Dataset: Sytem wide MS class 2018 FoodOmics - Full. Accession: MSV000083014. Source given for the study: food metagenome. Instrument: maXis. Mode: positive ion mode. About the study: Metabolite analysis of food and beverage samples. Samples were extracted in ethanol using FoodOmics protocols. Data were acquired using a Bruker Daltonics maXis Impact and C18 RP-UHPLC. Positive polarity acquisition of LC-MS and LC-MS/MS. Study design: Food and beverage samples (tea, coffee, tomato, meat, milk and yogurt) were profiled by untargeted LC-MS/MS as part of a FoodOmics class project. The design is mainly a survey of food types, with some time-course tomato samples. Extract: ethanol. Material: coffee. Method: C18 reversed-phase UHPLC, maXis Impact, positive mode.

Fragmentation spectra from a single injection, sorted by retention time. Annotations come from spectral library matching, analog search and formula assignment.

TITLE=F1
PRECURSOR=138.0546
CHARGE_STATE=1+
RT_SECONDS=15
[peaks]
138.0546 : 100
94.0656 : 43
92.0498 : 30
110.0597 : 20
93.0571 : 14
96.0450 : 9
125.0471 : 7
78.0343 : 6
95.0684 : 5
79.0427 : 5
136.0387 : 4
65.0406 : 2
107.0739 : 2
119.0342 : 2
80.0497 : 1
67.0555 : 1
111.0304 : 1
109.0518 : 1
Ion formula C7H8NO2+; adduct and structure open. Class: Pyridines and derivatives.
Assigned peaks: 78.0343 = C5H4N+; 92.0498 = C6H6N+; 93.0571 = C6H7N+•; 94.0656 = C6H8N+; 96.0450 = C5H6NO+; 110.0597 = C6H8NO+; 125.0471 = C6H7NO2+•; 138.0546 = C7H8NO2+ (precursor)

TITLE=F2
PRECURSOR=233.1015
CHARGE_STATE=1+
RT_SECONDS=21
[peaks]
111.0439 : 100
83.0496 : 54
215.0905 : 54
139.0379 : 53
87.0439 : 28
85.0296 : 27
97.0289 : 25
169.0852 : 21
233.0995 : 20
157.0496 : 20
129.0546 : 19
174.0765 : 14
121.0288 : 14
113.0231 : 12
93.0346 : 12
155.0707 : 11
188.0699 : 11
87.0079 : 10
Likely formula C10H16O6 ([M+H]+, ion C10H17O6+).
Assigned peaks: 83.0496 = C5H7O+; 87.0079 = C3H3O3+; 87.0439 = C4H7O2+; 97.0289 = C5H5O2+; 111.0439 = C6H7O2+; 113.0231 = C5H5O3+; 121.0288 = C7H5O2+; 129.0546 = C6H9O3+; 139.0379 = C7H7O3+; 155.0707 = C8H11O3+; 157.0496 = C7H9O4+; 169.0852 = C9H13O3+; 215.0905 = C10H15O5+; 233.0995 = C10H17O6+ (precursor)
Structure candidates for C10H16O6 [M+H]+, most likely first: CC(O)C1OC(=O)C(O)C2OC(C)(C)OC12 (7%); CC1(C)OC2CC(O)(C(=O)O)CC(O)C2O1 (in silico) (4%); other (89%)

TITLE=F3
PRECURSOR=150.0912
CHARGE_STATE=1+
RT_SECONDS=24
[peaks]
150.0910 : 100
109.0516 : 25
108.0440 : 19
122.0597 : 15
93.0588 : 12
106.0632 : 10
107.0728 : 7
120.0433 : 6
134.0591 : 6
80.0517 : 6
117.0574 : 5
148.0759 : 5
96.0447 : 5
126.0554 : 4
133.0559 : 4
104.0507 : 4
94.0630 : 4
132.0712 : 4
Ion formula C9H12NO+; adduct and structure open.
Assigned peaks: 96.0447 = C5H6NO+; 107.0728 = C7H9N+•; 108.0440 = C6H6NO+; 109.0516 = C6H7NO+•; 117.0574 = C8H7N+•; 120.0433 = C7H6NO+; 122.0597 = C7H8NO+; 134.0591 = C8H8NO+; 150.0910 = C9H12NO+ (precursor)

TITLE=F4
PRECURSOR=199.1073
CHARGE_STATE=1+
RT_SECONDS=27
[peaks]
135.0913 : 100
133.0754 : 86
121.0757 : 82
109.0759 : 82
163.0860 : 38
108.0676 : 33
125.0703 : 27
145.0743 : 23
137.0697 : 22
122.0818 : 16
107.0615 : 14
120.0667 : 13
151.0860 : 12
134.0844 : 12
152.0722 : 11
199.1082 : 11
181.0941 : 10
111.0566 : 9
Likely formula C9H14N2O3 ([M+H]+, ion C9H15N2O3+).
Assigned peaks: 108.0676 = C6H8N2+•; 109.0759 = C6H9N2+; 121.0757 = C7H9N2+; 125.0703 = C6H9N2O+; 133.0754 = C8H9N2+; 134.0844 = C8H10N2+•; 135.0913 = C8H11N2+; 137.0697 = C7H9N2O+; 151.0860 = C8H11N2O+; 163.0860 = C9H11N2O+; 199.1082 = C9H15N2O3+ (precursor)
Structure candidates for C9H14N2O3 [M+H]+, most likely first: 2-Methyl-3-(2',3',4'-trihydroxybutyl)pyrazine, Cc1nccnc1CC(O)C(O)CO (36%); 4-(6-methylpyrazin-2-yl)butane-1,2,3-triol, Cc1cncc(CC(O)C(O)CO)n1 (17%); other (47%)

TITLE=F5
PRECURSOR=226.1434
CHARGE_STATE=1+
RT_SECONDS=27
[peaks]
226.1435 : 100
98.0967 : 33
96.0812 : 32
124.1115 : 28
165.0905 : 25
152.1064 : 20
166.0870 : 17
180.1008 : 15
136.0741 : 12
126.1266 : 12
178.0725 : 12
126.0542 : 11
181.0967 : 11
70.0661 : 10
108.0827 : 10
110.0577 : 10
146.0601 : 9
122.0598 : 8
Ion formula C12H20NO3+; adduct and structure open.
Assigned peaks: 96.0812 = C6H10N+; 98.0967 = C6H12N+; 122.0598 = C7H8NO+; 124.1115 = C8H14N+; 126.0542 = C6H8NO2+; 126.1266 = C8H16N+; 146.0601 = C9H8NO+; 152.1064 = C9H14NO+; 165.0905 = C10H13O2+; 180.1008 = C10H14NO2+; 226.1435 = C12H20NO3+ (precursor)

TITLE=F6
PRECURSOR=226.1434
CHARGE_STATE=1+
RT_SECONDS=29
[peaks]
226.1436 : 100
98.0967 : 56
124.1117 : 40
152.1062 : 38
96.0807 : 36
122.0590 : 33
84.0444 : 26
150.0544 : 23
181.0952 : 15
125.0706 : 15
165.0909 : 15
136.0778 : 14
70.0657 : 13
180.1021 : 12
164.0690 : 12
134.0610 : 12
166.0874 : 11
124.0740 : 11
Ion formula C12H20NO3+; adduct and structure open.
Assigned peaks: 70.0657 = C4H8N+; 84.0444 = C4H6NO+; 96.0807 = C6H10N+; 98.0967 = C6H12N+; 122.0590 = C7H8NO+; 124.1117 = C8H14N+; 152.1062 = C9H14NO+; 165.0909 = C10H13O2+; 180.1021 = C10H14NO2+; 226.1436 = C12H20NO3+ (precursor)

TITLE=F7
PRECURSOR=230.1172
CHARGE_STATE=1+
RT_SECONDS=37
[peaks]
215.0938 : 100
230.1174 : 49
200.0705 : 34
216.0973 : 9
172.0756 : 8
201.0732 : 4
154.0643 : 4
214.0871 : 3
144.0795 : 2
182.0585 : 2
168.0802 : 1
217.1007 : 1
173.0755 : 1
Likely formula C14H15NO2 ([M+H]+, ion C14H16NO2+).
Assigned peaks: 172.0756 = C11H10NO+; 200.0705 = C12H10NO2+; 215.0938 = C13H13NO2+•; 230.1174 = C14H16NO2+ (precursor)

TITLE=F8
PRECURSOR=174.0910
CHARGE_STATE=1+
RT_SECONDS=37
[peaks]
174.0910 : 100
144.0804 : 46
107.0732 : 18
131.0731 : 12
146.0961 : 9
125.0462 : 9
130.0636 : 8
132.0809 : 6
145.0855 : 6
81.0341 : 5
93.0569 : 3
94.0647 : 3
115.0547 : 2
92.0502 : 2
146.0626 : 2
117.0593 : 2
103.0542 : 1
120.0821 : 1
Ion formula C11H12NO+; adduct and structure open.
Assigned peaks: 81.0341 = C5H5O+; 92.0502 = C6H6N+; 94.0647 = C6H8N+; 107.0732 = C7H9N+•; 115.0547 = C9H7+; 131.0731 = C9H9N+•; 132.0809 = C9H10N+; 144.0804 = C10H10N+; 146.0961 = C10H12N+; 174.0910 = C11H12NO+ (precursor)

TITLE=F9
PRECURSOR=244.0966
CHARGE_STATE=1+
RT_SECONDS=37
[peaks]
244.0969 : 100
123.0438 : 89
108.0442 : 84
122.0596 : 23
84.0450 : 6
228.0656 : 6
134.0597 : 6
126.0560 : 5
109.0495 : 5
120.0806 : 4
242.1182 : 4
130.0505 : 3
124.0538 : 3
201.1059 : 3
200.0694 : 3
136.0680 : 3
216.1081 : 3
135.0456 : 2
Likely formula C14H13NO3 ([M+H]+, ion C14H14NO3+).
Assigned peaks: 84.0450 = C4H6NO+; 108.0442 = C6H6NO+; 120.0806 = C8H10N+; 122.0596 = C7H8NO+; 123.0438 = C7H7O2+; 134.0597 = C8H8NO+; 228.0656 = C13H10NO3+; 244.0969 = C14H14NO3+ (precursor)

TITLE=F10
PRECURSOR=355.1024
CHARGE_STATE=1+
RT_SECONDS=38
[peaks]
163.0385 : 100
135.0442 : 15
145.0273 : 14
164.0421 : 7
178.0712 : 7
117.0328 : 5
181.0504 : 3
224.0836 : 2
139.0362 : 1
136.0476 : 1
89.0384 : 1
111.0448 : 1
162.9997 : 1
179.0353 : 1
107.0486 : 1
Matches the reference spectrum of Chlorogenic Acid. Formula C16H18O9, ion [M+H]+, structure O=C(C=Cc1ccc(O)c(O)c1)OC1CC(O)(C(=O)O)CC(O)C1O. Ambiguous: Cryptochlorogenic acid (O=C(C=Cc1ccc(O)c(O)c1)OC1C(O)CC(O)(C(=O)O)CC1O) fits too. Compound class: Organic oxygen compounds / Organooxygen compounds.
Assigned peaks: 89.0384 = C7H5+; 117.0328 = C8H5O+; 135.0442 = C8H7O2+; 145.0273 = C9H5O2+; 163.0385 = C9H7O3+

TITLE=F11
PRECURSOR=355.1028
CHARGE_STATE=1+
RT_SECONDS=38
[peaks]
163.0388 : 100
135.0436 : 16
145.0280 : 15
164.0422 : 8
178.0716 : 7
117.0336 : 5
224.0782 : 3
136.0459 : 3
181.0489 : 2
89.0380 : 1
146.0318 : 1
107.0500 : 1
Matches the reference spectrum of Chlorogenic Acid. Formula C16H18O9, ion [M+H]+, structure O=C(C=Cc1ccc(O)c(O)c1)OC1CC(O)(C(=O)O)CC(O)C1O. Ambiguous: Cryptochlorogenic acid (O=C(C=Cc1ccc(O)c(O)c1)OC1C(O)CC(O)(C(=O)O)CC1O) fits too.
Assigned peaks: 89.0380 = C7H5+; 117.0336 = C8H5O+; 135.0436 = C8H7O2+; 145.0280 = C9H5O2+; 163.0388 = C9H7O3+

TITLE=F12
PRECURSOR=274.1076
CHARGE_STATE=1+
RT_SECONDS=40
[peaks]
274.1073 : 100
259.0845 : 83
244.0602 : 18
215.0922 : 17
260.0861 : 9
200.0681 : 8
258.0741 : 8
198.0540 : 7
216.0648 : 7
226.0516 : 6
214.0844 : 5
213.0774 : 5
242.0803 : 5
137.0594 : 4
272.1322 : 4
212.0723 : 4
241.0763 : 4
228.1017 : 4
Likely formula C15H15NO4 ([M+H]+, ion C15H16NO4+).
Assigned peaks: 137.0594 = C8H9O2+; 198.0540 = C12H8NO2+; 216.0648 = C12H10NO3+; 228.1017 = C14H14NO2+; 242.0803 = C14H12NO3+; 244.0602 = C13H10NO4+; 258.0741 = C14H12NO4+; 259.0845 = C14H13NO4+•; 274.1073 = C15H16NO4+ (precursor)

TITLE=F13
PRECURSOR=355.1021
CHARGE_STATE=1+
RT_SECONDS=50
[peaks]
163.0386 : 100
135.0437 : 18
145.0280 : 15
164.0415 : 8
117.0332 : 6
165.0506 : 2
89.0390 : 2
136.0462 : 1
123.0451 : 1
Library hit: Chlorogenic Acid; C16H18O9; [M+H]+; O=C(C=Cc1ccc(O)c(O)c1)OC1CC(O)(C(=O)O)CC(O)C1O. Ambiguous: Cryptochlorogenic acid (O=C(C=Cc1ccc(O)c(O)c1)OC1C(O)CC(O)(C(=O)O)CC1O) fits too. Compound class: Organooxygen compounds.
Assigned peaks: 89.0390 = C7H5+; 117.0332 = C8H5O+; 135.0437 = C8H7O2+; 145.0280 = C9H5O2+; 163.0386 = C9H7O3+

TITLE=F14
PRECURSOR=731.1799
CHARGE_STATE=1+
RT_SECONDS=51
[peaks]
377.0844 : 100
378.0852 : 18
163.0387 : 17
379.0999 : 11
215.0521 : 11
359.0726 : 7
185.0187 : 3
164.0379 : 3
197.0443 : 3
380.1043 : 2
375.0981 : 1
Ion formula C32H36NaO18+; adduct and structure open. Class: Organooxygen compounds.
Assigned peaks: 163.0387 = C9H7O3+; 215.0521 = C7H12NaO6+; 359.0726 = C16H16NaO8+

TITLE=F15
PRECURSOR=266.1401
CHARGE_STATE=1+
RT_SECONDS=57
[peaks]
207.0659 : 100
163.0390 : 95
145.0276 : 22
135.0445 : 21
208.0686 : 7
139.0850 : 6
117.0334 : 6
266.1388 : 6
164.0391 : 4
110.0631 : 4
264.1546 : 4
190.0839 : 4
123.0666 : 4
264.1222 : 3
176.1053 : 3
Caffeoylcholine, C14H20NO4, [M]+, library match (level 2). SMILES C[N+](C)(C)CCOC(=O)C=Cc1ccc(O)c(O)c1.
Assigned peaks: 117.0334 = C8H5O+; 135.0445 = C8H7O2+ (piece *C=Cc1ccc(O)c(O)c1); 145.0276 = C9H5O2+; 163.0390 = C9H7O3+ caffeoyl acylium; 266.1388 = C14H20NO4+ (precursor)

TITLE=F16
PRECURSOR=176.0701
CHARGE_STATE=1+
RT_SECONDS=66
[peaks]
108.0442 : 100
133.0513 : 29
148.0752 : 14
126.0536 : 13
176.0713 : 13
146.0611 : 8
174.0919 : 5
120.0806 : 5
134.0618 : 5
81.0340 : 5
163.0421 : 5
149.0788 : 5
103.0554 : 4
Likely formula C10H9NO2 ([M+H]+, ion C10H10NO2+).
Assigned peaks: 81.0340 = C5H5O+; 108.0442 = C6H6NO+; 120.0806 = C8H10N+; 133.0513 = C8H7NO+•; 148.0752 = C9H10NO+; 176.0713 = C10H10NO2+ (precursor)
Structure candidates for C10H9NO2 [M+H]+, most likely first: Oc1ccc(Cc2ccco2)nc1 (in silico) (17%); other (83%)

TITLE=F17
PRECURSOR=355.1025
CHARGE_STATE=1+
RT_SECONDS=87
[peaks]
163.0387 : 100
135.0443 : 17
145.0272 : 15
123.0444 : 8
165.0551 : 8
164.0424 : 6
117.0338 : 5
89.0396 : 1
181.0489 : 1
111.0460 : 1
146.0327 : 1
Neutral formula C16H18O9 ([M+H]+); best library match Chlorogenic Acid, SMILES O=C(C=Cc1ccc(O)c(O)c1)OC1CC(O)(C(=O)O)CC(O)C1O. The isomer Cryptochlorogenic acid (O=C(C=Cc1ccc(O)c(O)c1)OC1C(O)CC(O)(C(=O)O)CC1O) fits about as well. (Organooxygen compounds).
Assigned peaks: 117.0338 = C8H5O+; 135.0443 = C8H7O2+; 145.0272 = C9H5O2+; 163.0387 = C9H7O3+

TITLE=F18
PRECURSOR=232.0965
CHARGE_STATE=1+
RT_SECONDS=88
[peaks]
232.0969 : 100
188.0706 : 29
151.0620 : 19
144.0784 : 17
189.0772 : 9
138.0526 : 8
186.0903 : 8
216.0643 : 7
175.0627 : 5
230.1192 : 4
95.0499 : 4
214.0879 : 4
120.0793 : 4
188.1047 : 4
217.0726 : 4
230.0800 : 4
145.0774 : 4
Ion formula C13H14NO3+; adduct and structure open.
Assigned peaks: 95.0499 = C6H7O+; 151.0620 = C8H9NO2+•; 175.0627 = C10H9NO2+•; 186.0903 = C12H12NO+; 188.0706 = C11H10NO2+; 189.0772 = C11H11NO2+•; 216.0643 = C12H10NO3+; 217.0726 = C12H11NO3+•; 232.0969 = C13H14NO3+ (precursor)

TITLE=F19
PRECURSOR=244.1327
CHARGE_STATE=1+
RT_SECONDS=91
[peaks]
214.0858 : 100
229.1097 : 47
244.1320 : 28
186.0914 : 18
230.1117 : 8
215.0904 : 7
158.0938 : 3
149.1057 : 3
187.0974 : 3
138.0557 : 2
Likely formula C15H17NO2 ([M+H]+, ion C15H18NO2+).
Assigned peaks: 186.0914 = C12H12NO+; 214.0858 = C13H12NO2+; 229.1097 = C14H15NO2+•; 244.1320 = C15H18NO2+ (precursor)
Structure candidates for C15H17NO2 [M+H]+, most likely first: 5,8-dimethoxy-1,2,3,4-tetrahydroacridine, COc1ccc(OC)c2nc3c(cc12)CCCC3 (13%); other (87%)

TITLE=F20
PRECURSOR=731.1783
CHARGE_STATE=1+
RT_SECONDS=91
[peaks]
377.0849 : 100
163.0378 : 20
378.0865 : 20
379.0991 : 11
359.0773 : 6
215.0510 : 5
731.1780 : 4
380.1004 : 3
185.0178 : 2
Ion formula C32H36NaO18+; adduct and structure open. Class: Organooxygen compounds.
Assigned peaks: 163.0378 = C9H7O3+; 215.0510 = C7H12NaO6+; 359.0773 = C9H20NaO13+; 379.0991 = C16H20NaO9+; 731.1780 = C32H36NaO18+ (precursor)

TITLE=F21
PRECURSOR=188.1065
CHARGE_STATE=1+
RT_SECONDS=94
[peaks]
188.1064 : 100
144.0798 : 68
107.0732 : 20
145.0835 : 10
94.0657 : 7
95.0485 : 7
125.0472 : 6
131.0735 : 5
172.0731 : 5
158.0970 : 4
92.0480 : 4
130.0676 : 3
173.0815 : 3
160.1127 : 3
Ion formula C12H14NO+; adduct and structure open. Class: Pyridines and derivatives.
Assigned peaks: 94.0657 = C6H8N+; 95.0485 = C6H7O+; 107.0732 = C7H9N+•; 144.0798 = C10H10N+; 158.0970 = C11H12N+; 188.1064 = C12H14NO+ (precursor)

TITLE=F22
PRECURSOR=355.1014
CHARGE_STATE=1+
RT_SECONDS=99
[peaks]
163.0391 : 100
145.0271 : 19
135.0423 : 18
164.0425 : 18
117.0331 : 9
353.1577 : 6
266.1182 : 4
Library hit: Chlorogenic Acid; C16H18O9; [M+H]+; O=C(C=Cc1ccc(O)c(O)c1)OC1CC(O)(C(=O)O)CC(O)C1O. Alternative with the same formula: Cryptochlorogenic acid (O=C(C=Cc1ccc(O)c(O)c1)OC1C(O)CC(O)(C(=O)O)CC1O). Compound class: Organic oxygen compounds / Organooxygen compounds.
Assigned peaks: 117.0331 = C8H5O+; 145.0271 = C9H5O2+; 163.0391 = C9H7O3+

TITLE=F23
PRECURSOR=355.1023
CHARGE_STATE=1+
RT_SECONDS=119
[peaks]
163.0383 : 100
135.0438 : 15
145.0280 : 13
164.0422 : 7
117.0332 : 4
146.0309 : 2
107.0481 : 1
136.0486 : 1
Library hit: Chlorogenic Acid; C16H18O9; [M+H]+; O=C(C=Cc1ccc(O)c(O)c1)OC1CC(O)(C(=O)O)CC(O)C1O. Could also be Cryptochlorogenic acid (O=C(C=Cc1ccc(O)c(O)c1)OC1C(O)CC(O)(C(=O)O)CC1O).
Assigned peaks: 117.0332 = C8H5O+; 135.0438 = C8H7O2+; 145.0280 = C9H5O2+; 163.0383 = C9H7O3+

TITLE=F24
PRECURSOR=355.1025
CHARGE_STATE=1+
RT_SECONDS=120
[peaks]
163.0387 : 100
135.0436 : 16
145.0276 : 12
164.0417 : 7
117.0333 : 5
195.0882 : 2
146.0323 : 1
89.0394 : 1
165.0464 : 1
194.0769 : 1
Chlorogenic Acid, C16H18O9, [M+H]+, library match (level 2). SMILES O=C(C=Cc1ccc(O)c(O)c1)OC1CC(O)(C(=O)O)CC(O)C1O Ambiguous: Cryptochlorogenic acid (O=C(C=Cc1ccc(O)c(O)c1)OC1C(O)CC(O)(C(=O)O)CC1O) fits too.
Assigned peaks: 89.0394 = C7H5+; 117.0333 = C8H5O+; 135.0436 = C8H7O2+; 145.0276 = C9H5O2+; 163.0387 = C9H7O3+

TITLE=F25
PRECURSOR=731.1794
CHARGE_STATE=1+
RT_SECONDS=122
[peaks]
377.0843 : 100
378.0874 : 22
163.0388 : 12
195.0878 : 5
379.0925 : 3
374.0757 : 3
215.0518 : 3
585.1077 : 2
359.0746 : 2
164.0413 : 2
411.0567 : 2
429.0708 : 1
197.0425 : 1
Ion formula C32H36NaO18+; adduct and structure open. Class: Organooxygen compounds.
Assigned peaks: 163.0388 = C9H7O3+

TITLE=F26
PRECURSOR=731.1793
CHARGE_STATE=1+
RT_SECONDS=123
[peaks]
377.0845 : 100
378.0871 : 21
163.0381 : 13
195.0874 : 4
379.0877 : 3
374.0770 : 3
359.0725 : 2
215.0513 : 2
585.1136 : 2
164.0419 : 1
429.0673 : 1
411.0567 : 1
Ion formula C32H36NaO18+; adduct and structure open. Class: Organooxygen compounds.
Assigned peaks: 163.0381 = C9H7O3+

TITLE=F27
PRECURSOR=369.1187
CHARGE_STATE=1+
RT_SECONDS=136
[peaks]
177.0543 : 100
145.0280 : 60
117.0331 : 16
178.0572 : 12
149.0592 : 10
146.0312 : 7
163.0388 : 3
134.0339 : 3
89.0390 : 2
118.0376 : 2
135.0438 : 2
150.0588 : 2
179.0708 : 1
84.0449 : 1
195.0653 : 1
[M+H]+, C17H20O9, COc1cc(C=CC(=O)OC2CC(O)(C(=O)O)CC(O)C2O)ccc1O, 3-O-Feruloylquinic acid [level 2] Alternative with the same formula: 4-Feruloylquinic acid (COc1cc(C=CC(=O)OC2C(O)CC(O)(C(=O)O)CC2O)ccc1O). Belongs to Organic oxygen compounds > Organooxygen compounds.
Assigned peaks: 89.0390 = C7H5+; 117.0331 = C8H5O+; 135.0438 = C8H7O2+; 145.0280 = C9H5O2+; 149.0592 = C9H9O2+; 163.0388 = C9H7O3+; 177.0543 = C10H9O3+

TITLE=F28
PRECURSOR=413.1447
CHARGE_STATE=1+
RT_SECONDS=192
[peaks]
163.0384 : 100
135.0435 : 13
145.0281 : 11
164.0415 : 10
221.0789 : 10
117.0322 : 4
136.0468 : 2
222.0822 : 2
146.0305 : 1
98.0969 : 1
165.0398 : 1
Likely formula C19H24O10 ([M+H]+, ion C19H25O10+).
Assigned peaks: 135.0435 = C8H7O2+; 145.0281 = C9H5O2+; 163.0384 = C9H7O3+

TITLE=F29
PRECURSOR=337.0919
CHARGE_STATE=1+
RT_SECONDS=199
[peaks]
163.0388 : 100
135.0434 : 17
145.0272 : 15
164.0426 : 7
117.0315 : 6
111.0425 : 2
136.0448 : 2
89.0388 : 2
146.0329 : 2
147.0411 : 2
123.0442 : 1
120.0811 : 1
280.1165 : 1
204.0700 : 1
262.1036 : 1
Likely formula C16H16O8 ([M+H]+, ion C16H17O8+).
Assigned peaks: 135.0434 = C8H7O2+; 145.0272 = C9H5O2+; 163.0388 = C9H7O3+
Structure candidates for C16H16O8 [M+H]+, most likely first: Dactylifric acid, O=C(C=Cc1ccc(O)c(O)c1)OC1C=C(C(=O)O)CC(O)C1O (14%); 3-Caffeoylquinic acid lactone, O=C(C=Cc1ccc(O)c(O)c1)OC1CC2(O)CC(OC2=O)C1O (9%); 4-o-caffeoylshikimic acid, O=C(C=Cc1ccc(O)c(O)c1)OC1C(O)C=C(C(=O)O)CC1O (7%); O=C(C=Cc1ccc(O)c(O)c1)OC12CC(O)C(O)C(C1)OC2=O (5%); other (65%)
